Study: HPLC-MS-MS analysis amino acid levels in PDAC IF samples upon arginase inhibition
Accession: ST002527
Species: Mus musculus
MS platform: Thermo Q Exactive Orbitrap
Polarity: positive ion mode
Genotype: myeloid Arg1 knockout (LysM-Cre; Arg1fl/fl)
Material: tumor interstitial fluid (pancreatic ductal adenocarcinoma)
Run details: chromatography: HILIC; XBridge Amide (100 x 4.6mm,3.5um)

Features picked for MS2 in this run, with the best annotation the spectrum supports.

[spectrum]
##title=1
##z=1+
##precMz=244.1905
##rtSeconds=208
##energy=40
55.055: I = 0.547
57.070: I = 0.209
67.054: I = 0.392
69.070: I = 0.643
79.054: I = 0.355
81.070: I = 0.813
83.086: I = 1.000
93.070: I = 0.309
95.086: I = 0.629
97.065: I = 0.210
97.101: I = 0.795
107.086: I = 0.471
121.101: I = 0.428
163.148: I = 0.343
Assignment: Composition C13H26NO3+; not identified further. Class: Fatty Acyls.
Peak assignments: 55.055: C4H7+; 57.070: C4H9+; 67.054: C5H7+; 69.070: C5H9+; 79.054: C6H7+; 81.070: C6H9+; 83.086: C6H11+; 93.070: C7H9+; 95.086: C7H11+; 97.065: C6H9O+; 97.101: C7H13+; 107.086: C8H11+; 121.101: C9H13+; 163.148: C12H19+

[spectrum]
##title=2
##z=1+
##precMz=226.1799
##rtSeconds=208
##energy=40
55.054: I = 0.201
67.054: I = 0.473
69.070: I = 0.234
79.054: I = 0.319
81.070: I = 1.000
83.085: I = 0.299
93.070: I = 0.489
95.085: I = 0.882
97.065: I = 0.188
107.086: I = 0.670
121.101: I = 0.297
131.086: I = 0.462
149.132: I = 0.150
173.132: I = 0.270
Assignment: Composition C13H24NO2+; not identified further.
Peak assignments: 55.054: C4H7+; 67.054: C5H7+; 69.070: C5H9+; 79.054: C6H7+; 81.070: C6H9+; 83.085: C6H11+; 93.070: C7H9+; 95.085: C7H11+; 97.065: C6H9O+; 107.086: C8H11+; 121.101: C9H13+; 131.086: C10H11+; 149.132: C11H17+; 173.132: C13H17+

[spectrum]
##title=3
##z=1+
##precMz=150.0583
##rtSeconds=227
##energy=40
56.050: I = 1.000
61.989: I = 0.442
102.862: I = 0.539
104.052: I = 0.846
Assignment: Likely formula C5H11NO2S ([M+H]+, ion C5H12NO2S+). Class: Carboxylic acids and derivatives.
Peak assignments: 56.050: C3H6N+; 104.052: C4H10NS+
Possible structures for C5H11NO2S [M+H]+ (probability): Methionine, CSCCC(N)C(=O)O 0.41; not listed 0.59

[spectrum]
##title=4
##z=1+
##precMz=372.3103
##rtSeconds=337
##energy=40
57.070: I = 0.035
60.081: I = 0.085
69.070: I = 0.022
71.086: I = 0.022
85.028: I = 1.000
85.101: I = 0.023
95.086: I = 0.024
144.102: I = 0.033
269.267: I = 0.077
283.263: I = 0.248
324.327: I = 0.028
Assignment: Level 3: C21H42NO4 | [M]+ | CAR 14:0 or isomer. Compound class: acylcarnitine.
Peak assignments: 57.070: C4H9+; 60.081: C3H10N+; 69.070: C5H9+; 71.086: C5H11+; 85.028: C4H5O2+; 85.101: C6H13+; 95.086: C7H11+; 144.102: C7H14NO2+

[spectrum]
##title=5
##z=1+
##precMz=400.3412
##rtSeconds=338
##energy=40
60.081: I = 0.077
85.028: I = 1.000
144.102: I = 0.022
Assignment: Composition C23H46NO4+; not identified further. Class: Fatty Acyls.
Peak assignments: 60.081: C3H10N+; 85.028: C4H5O2+

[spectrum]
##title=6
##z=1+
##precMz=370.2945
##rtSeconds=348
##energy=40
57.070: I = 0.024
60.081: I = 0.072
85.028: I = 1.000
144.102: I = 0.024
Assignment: Composition C21H40NO4+; not identified further. Class: Fatty Acyls.
Peak assignments: 60.081: C3H10N+; 85.028: C4H5O2+

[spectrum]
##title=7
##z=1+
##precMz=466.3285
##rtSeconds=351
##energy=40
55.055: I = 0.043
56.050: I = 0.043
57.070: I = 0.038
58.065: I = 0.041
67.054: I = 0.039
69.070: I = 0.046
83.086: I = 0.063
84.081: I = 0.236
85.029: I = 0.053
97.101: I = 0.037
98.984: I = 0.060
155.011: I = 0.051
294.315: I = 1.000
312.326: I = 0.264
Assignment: [M+H]+ of LPE O-18:1, C23H48NO6P.
Peak assignments: 55.055: C4H7+; 56.050: C3H6N+; 58.065: C3H8N+; 69.070: C5H9+; 83.086: C6H11+; 84.081: C5H10N+; 85.029: C4H5O2+; 98.984: H4O4P+; 155.011: C3H8O5P+; 294.315: C20H40N+; 312.326: C20H42NO+

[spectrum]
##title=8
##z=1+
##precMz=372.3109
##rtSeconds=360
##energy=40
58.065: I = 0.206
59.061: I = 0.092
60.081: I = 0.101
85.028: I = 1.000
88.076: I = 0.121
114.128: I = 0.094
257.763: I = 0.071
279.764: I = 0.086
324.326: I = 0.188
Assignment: Composition C21H42NO4+; not identified further. Class: Fatty Acyls.
Peak assignments: 58.065: C3H8N+; 60.081: C3H10N+; 85.028: C4H5O2+; 88.076: C4H10NO+; 114.128: C7H16N+

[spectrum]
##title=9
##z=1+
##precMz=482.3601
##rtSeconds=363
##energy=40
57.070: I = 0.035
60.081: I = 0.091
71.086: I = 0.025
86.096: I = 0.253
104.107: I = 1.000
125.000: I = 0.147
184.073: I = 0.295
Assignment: LPC O-16:0, C24H52NO6P, [M+H]+ (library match). Class: ether lysophosphatidylcholine.
Peak assignments: 57.070: C4H9+; 60.081: C3H10N+; 71.086: C5H11+; 86.096: C5H12N+; 104.107: C5H14NO+; 125.000: C2H6O4P+; 184.073: C5H15NO4P+

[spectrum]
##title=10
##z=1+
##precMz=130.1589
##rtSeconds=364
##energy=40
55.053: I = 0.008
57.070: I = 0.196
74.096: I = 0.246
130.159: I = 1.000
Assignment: Composition C8H20N+; not identified further. Class: Organonitrogen compounds.
Peak assignments: 57.070: C4H9+; 74.096: C4H12N+; 130.159: C8H20N+ precursor

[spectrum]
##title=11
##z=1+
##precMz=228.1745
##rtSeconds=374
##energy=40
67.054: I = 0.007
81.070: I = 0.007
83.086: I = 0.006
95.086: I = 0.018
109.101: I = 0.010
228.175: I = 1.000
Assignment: Composition C16H22N+; not identified further.
Peak assignments: 67.054: C5H7+; 81.070: C6H9+; 83.086: C6H11+; 95.086: C7H11+; 109.101: C8H13+; 228.175: C16H22N+ precursor

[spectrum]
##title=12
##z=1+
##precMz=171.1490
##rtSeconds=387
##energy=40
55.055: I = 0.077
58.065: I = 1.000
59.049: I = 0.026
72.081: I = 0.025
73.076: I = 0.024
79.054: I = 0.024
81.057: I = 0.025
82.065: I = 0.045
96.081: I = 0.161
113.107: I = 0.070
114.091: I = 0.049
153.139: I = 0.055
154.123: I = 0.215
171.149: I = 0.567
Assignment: Likely formula C9H18N2O ([M+H]+, ion C9H19N2O+).
Peak assignments: 55.055: C4H7+; 58.065: C3H8N+; 82.065: C5H8N+; 96.081: C6H10N+; 113.107: C6H13N2+; 114.091: C6H12NO+; 153.139: C9H17N2+; 154.123: C9H16NO+; 171.149: C9H19N2O+ precursor
Possible structures for C9H18N2O [M+H]+ (probability): CC1(C)CC(=NO)CC(C)(C)N1 0.38; not listed 0.62

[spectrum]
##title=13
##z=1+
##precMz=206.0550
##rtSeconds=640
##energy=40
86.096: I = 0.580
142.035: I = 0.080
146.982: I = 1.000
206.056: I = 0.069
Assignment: Composition C5H14NNaO4P+; not identified further.
Peak assignments: 86.096: C5H12N+; 146.982: C2H5NaO4P+; 206.056: C5H14NNaO4P+ precursor
Possible structures for C5H14NO4P [M+Na]+ (probability): Phosphocholine, C[N+](C)(C)CCOP(=O)([O-])O 0.32; not listed 0.68
